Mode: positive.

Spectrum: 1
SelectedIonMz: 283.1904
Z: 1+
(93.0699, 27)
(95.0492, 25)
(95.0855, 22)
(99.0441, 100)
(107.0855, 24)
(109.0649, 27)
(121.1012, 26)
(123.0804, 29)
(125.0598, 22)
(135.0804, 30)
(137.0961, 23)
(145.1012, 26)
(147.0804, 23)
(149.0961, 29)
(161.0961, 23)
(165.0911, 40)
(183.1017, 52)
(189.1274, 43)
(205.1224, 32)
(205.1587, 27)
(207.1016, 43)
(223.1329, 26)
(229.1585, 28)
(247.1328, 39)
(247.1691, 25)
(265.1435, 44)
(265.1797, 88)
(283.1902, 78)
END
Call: The ion is C16H27O4+. (p = 1.00). Observed at 316 s.
Fragment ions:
- 283.1902: C16H27O4+ (precursor)
- 265.1797: C16H25O3+ (loss of H2O)
- 247.1691: C16H23O2+ (loss of 2 H2O)
- 229.1585: C16H21O+ (loss of 3 H2O)
- 223.1329: C13H19O3+ (loss of C3H8O)
- 205.1587: C14H21O+ (loss of C2H6O3)
- 205.1224: C13H17O2+ (loss of C3H10O2)
- 189.1274: C13H17O+ (loss of C3H10O3)
- 183.1017: C10H15O3+
- 165.0911: C10H13O2+
- 149.0961: C10H13O+
- 147.0804: C10H11O+
- 145.1012: C11H13+
- 137.0961: C9H13O+
- 135.0804: C9H11O+
- 125.0598: C7H9O2+
- 109.0649: C7H9O+
- 107.0855: C8H11+
- 99.0441: C5H7O2+
- 95.0855: C7H11+
- 95.0492: C6H7O+
- 93.0699: C7H9+

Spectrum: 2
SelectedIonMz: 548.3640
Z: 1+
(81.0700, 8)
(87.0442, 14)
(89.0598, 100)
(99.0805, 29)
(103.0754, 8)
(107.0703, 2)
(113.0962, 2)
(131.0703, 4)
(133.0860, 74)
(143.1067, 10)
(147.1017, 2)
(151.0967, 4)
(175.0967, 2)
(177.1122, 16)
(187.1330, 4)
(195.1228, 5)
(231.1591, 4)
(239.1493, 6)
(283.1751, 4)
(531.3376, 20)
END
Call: Level 3: related to the [M+NH4]+ ion of undecaethylene glycol, OCCOCCOCCOCCOCCOCCOCCOCCOCCOCCOCCO, with +C2H4 (+28.0313 Da). (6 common, 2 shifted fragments) Formula C24H50O12, [M+NH4]+. The formula is firmer than the structure. Observed at 318 s.
Fragment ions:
- 531.3376: C24H51O12+ (loss of NH3)
- 177.1122: C8H17O4+
- 175.0967: C8H15O4+
- 131.0703: C6H11O3+
- 89.0598: C4H9O2+
- 87.0442: C4H7O2+

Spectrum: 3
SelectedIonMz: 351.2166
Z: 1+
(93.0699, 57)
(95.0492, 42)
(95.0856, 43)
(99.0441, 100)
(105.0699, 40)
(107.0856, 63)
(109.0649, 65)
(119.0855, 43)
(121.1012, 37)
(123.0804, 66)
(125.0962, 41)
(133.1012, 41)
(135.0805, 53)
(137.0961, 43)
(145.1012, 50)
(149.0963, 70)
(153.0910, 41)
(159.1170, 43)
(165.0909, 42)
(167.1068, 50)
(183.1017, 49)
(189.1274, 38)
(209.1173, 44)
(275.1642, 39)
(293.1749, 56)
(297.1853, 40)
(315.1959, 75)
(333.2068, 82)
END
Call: The ion is C20H31O5+. (p = 1.00). Observed at 320 s.
Fragment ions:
- 333.2068: C20H29O4+ (loss of H2O)
- 315.1959: C20H27O3+ (loss of 2 H2O)
- 297.1853: C20H25O2+ (loss of 3 H2O)
- 293.1749: C17H25O4+ (loss of C3H6O)
- 275.1642: C17H23O3+ (loss of C3H8O2)
- 209.1173: C12H17O3+
- 189.1274: C13H17O+
- 183.1017: C10H15O3+
- 167.1068: C10H15O2+
- 165.0909: C10H13O2+
- 159.1170: C12H15+
- 153.0910: C9H13O2+
- 149.0963: C10H13O+
- 145.1012: C11H13+
- 137.0961: C9H13O+
- 135.0805: C9H11O+
- 125.0962: C8H13O+
- 119.0855: C9H11+
- 109.0649: C7H9O+
- 107.0856: C8H11+
- 105.0699: C8H9+
- 99.0441: C5H7O2+
- 95.0856: C7H11+
- 95.0492: C6H7O+
- 93.0699: C7H9+

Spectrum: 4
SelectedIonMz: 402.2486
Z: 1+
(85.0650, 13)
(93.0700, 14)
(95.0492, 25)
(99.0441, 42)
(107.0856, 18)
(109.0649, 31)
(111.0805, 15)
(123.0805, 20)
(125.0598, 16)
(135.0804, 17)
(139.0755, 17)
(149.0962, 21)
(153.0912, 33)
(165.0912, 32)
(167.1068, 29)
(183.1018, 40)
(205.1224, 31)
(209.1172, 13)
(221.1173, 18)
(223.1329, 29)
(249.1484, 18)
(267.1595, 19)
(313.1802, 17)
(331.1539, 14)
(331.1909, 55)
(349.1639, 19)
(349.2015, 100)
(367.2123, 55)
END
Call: C20H36NO7+; most likely C20H32O7 as [M+NH4]+. No structure assigned. (p = 0.90). Observed at 319 s.
Fragment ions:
- 367.2123: C20H31O6+ (loss of H2O + NH3)
- 349.2015: C20H29O5+ (loss of 2 H2O + NH3)
- 331.1909: C20H27O4+ (loss of H9NO3)
- 313.1802: C20H25O3+ (loss of H11NO4)
- 267.1595: C15H23O4+
- 223.1329: C13H19O3+
- 221.1173: C13H17O3+
- 209.1172: C12H17O3+
- 205.1224: C13H17O2+
- 183.1018: C10H15O3+
- 167.1068: C10H15O2+
- 165.0912: C10H13O2+
- 153.0912: C9H13O2+
- 149.0962: C10H13O+
- 139.0755: C8H11O2+
- 135.0804: C9H11O+
- 125.0598: C7H9O2+
- 111.0805: C7H11O+
- 109.0649: C7H9O+
- 107.0856: C8H11+
- 99.0441: C5H7O2+
- 95.0492: C6H7O+
- 93.0700: C7H9+
- 85.0650: C5H9O+

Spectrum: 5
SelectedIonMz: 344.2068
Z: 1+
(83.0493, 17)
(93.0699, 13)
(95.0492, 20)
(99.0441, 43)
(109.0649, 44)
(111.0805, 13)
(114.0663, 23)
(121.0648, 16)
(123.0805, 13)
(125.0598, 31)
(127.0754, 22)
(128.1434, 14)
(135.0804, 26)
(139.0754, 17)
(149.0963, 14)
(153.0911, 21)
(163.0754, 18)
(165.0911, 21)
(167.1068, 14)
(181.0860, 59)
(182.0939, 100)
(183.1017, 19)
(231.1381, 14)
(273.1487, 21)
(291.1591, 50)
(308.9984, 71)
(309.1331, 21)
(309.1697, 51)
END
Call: C17H30NO6+; most likely C17H26O6 as [M+NH4]+. No structure assigned. (p = 0.91). Observed at 320 s.
Fragment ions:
- 309.1697: C17H25O5+ (loss of H2O + NH3)
- 291.1591: C17H23O4+ (loss of 2 H2O + NH3)
- 273.1487: C17H21O3+ (loss of H9NO3)
- 231.1381: C15H19O2+
- 183.1017: C10H15O3+
- 182.0939: C10H14O3+•
- 181.0860: C10H13O3+
- 167.1068: C10H15O2+
- 165.0911: C10H13O2+
- 163.0754: C10H11O2+
- 153.0911: C9H13O2+
- 149.0963: C10H13O+
- 139.0754: C8H11O2+
- 135.0804: C9H11O+
- 127.0754: C7H11O2+
- 125.0598: C7H9O2+
- 121.0648: C8H9O+
- 111.0805: C7H11O+
- 109.0649: C7H9O+
- 99.0441: C5H7O2+
- 95.0492: C6H7O+
- 93.0699: C7H9+
- 83.0493: C5H7O+

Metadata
Source given for the study: environmental samples
Instrument: Q Exactive
Preparation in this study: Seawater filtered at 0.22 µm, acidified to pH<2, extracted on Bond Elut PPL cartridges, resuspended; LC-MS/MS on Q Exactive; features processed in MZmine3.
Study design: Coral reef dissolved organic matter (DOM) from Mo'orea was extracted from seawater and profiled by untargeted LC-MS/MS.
Method: Q Exactive LC-MS/MS, PPL extract
Material: seawater DOM (PPL extract)
Setting: coral reef, Mo'orea
Dataset: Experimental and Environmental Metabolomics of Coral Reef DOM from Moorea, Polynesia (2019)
